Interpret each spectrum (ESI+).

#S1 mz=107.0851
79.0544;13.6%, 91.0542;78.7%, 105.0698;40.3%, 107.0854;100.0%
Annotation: The ion is C8H11+. Elutes at 4.5 min.
Peak assignments: m/z 79.0544 C6H7+; m/z 91.0542 C7H7+; m/z 107.0854 precursor
Chance of each structure for C8H12O [M+H-H2O]+: 2,5-dimethylcyclohexa-2,4-dien-1-ol, CC1=CC=C(C)C(O)C1, p=7%; 1,5-dimethylcyclohexa-2,4-dien-1-ol, CC1=CC=CC(C)(O)C1, p=6%; 1,4-dimethylcyclohexa-2,4-dien-1-ol, CC1=CCC(C)(O)C=C1, p=5%; something else, p=82%

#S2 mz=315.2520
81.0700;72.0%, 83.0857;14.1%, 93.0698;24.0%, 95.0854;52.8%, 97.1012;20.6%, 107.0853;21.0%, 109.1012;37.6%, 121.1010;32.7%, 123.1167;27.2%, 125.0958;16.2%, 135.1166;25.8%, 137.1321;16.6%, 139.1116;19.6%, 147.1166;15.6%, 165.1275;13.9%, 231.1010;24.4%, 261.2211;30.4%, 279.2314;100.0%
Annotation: Ion C18H35O4+, likely [M+H]+ of C18H34O4; structure open. Elutes at 4.6 min.
Peak assignments: m/z 81.0700 C6H9+; m/z 83.0857 C6H11+; m/z 93.0698 C7H9+; m/z 95.0854 C7H11+; m/z 97.1012 C7H13+; m/z 107.0853 C8H11+; m/z 109.1012 C8H13+; m/z 121.1010 C9H13+; m/z 123.1167 C9H15+; m/z 125.0958 C8H13O+; m/z 135.1166 C10H15+; m/z 137.1321 C10H17+; m/z 139.1116 C9H15O+; m/z 147.1166 C11H15+; m/z 165.1275 C11H17O+; m/z 261.2211 C18H29O+; m/z 279.2314 C18H31O2+
Chance of each structure for C18H34O4 [M+H]+: 18-hydroxy-(9,10)-epoxy-octadecanoate, O=C(O)CCCCCCCC1OC1CCCCCCCCO, p=10%; something else, p=90%

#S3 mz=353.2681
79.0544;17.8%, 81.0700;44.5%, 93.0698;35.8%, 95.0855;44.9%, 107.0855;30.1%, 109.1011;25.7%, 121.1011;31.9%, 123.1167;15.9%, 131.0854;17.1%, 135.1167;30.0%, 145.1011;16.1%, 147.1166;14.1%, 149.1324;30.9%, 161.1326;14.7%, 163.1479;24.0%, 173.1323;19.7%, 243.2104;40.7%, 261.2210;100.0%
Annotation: [M+H]+ of MG 18:3, C21H36O4. Elutes at 4.7 min.
Peak assignments: m/z 79.0544 C6H7+; m/z 81.0700 C6H9+; m/z 93.0698 C7H9+; m/z 95.0855 C7H11+; m/z 107.0855 C8H11+; m/z 109.1011 C8H13+; m/z 121.1011 C9H13+; m/z 123.1167 C9H15+; m/z 131.0854 C10H11+; m/z 135.1167 C10H15+; m/z 145.1011 C11H13+; m/z 147.1166 C11H15+; m/z 149.1324 C11H17+; m/z 161.1326 C12H17+; m/z 163.1479 C12H19+; m/z 173.1323 C13H17+; m/z 243.2104 C18H27+; m/z 261.2210 C18H29O+

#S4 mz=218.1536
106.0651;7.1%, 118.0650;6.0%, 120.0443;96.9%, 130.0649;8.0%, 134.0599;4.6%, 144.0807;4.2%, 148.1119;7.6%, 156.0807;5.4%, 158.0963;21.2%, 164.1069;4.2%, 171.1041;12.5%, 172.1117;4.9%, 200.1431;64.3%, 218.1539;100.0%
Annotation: Ion C14H20NO+, likely [M+H]+ of C14H19NO; structure open. Elutes at 4.4 min.
Peak assignments: m/z 106.0651 C7H8N+; m/z 118.0650 C8H8N+; m/z 120.0443 C7H6NO+; m/z 130.0649 C9H8N+; m/z 134.0599 C8H8NO+; m/z 144.0807 C10H10N+; m/z 148.1119 C10H14N+; m/z 156.0807 C11H10N+; m/z 158.0963 C11H12N+; m/z 164.1069 C10H14NO+; m/z 171.1041 C12H13N+•; m/z 172.1117 C12H14N+; m/z 200.1431 C14H18N+; m/z 218.1539 precursor

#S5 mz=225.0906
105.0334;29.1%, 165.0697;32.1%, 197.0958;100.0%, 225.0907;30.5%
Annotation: The ion is C15H13O2+. Elutes at 4.6 min.
Peak assignments: m/z 105.0334 C7H5O+; m/z 165.0697 C13H9+; m/z 197.0958 C14H13O+; m/z 225.0907 precursor

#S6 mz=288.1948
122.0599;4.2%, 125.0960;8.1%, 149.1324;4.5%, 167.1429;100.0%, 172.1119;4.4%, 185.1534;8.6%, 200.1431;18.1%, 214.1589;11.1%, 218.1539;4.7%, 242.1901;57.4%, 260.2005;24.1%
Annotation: The ion is C18H26NO2+. Elutes at 4.7 min.
Peak assignments: m/z 122.0599 C7H8NO+; m/z 125.0960 C8H13O+; m/z 149.1324 C11H17+; m/z 167.1429 C11H19O+; m/z 172.1119 C12H14N+; m/z 185.1534 C11H21O2+; m/z 200.1431 C14H18N+; m/z 214.1589 C15H20N+; m/z 218.1539 C14H20NO+; m/z 242.1901 C17H24N+; m/z 260.2005 C17H26NO+

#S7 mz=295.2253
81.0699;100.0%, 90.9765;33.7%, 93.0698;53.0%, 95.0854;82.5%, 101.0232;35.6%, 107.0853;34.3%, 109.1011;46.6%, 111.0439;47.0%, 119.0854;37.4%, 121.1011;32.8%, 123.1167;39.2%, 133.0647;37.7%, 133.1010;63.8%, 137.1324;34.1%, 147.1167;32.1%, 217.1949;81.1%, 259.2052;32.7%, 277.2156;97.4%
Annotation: The ion is C18H31O3+. Elutes at 4.6 min.
Peak assignments: m/z 81.0699 C6H9+; m/z 93.0698 C7H9+; m/z 95.0854 C7H11+; m/z 101.0232 C4H5O3+; m/z 107.0853 C8H11+; m/z 109.1011 C8H13+; m/z 111.0439 C6H7O2+; m/z 119.0854 C9H11+; m/z 121.1011 C9H13+; m/z 123.1167 C9H15+; m/z 133.0647 C9H9O+; m/z 133.1010 C10H13+; m/z 137.1324 C10H17+; m/z 147.1167 C11H15+; m/z 217.1949 C16H25+; m/z 259.2052 C18H27O+; m/z 277.2156 C18H29O2+

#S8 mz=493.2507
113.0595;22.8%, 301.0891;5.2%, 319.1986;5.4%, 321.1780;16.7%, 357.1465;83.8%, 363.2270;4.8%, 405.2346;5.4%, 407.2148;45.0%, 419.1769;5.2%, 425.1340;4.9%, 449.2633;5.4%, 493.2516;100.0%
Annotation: No confident match or formula. Elutes at 4.8 min.

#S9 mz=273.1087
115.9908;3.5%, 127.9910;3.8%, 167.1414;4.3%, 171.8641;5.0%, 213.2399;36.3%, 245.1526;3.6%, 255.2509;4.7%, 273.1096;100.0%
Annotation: Unknown. Elutes at 4.4 min.

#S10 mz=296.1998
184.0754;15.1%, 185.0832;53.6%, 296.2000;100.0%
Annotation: The ion is C20H26NO+. Class: Quinolines and derivatives. Elutes at 4.8 min.
Peak assignments: m/z 184.0754 C12H10NO+; m/z 185.0832 C12H11NO+•; m/z 296.2000 precursor

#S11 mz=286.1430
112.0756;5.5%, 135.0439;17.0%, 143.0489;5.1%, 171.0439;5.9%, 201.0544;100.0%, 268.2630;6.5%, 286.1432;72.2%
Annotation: Piperine, C17H19NO3, [M+H]+, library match (level 2). SMILES O=C(C=CC=Cc1ccc2c(c1)OCO2)N1CCCCC1. (Alkaloids and derivatives). Elutes at 4.3 min.
Peak assignments: m/z 112.0756 C6H10NO+ from *C(=O)N1CCCCC1; m/z 135.0439 C8H7O2+; m/z 143.0489 C10H7O+; m/z 171.0439 C11H7O2+; m/z 201.0544 C12H9O3+ from *C(=O)C=CC=Cc1ccc2c(c1)OCO2; m/z 286.1432 precursor

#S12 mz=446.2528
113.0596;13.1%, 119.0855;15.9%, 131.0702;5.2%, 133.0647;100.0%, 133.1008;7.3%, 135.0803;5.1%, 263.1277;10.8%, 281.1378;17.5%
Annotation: The ion is C25H36NO6+. Elutes at 4.8 min.
Peak assignments: m/z 113.0596 C6H9O2+; m/z 119.0855 C9H11+; m/z 131.0702 C6H11O3+; m/z 133.0647 C9H9O+; m/z 133.1008 C10H13+; m/z 135.0803 C9H11O+; m/z 263.1277 C15H19O4+; m/z 281.1378 C15H21O5+

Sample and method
Species: Homo sapiens
Acquired on: Q Exactive
Study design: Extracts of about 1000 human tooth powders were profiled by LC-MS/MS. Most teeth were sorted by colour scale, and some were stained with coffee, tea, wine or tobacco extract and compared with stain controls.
Material: tooth powder
Clinical group: no disease reported
Extract: methanol-water (1:1)
Method: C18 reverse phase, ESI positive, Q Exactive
Dataset: phase2 1000 teeth
Keywords: Teeth, Stains
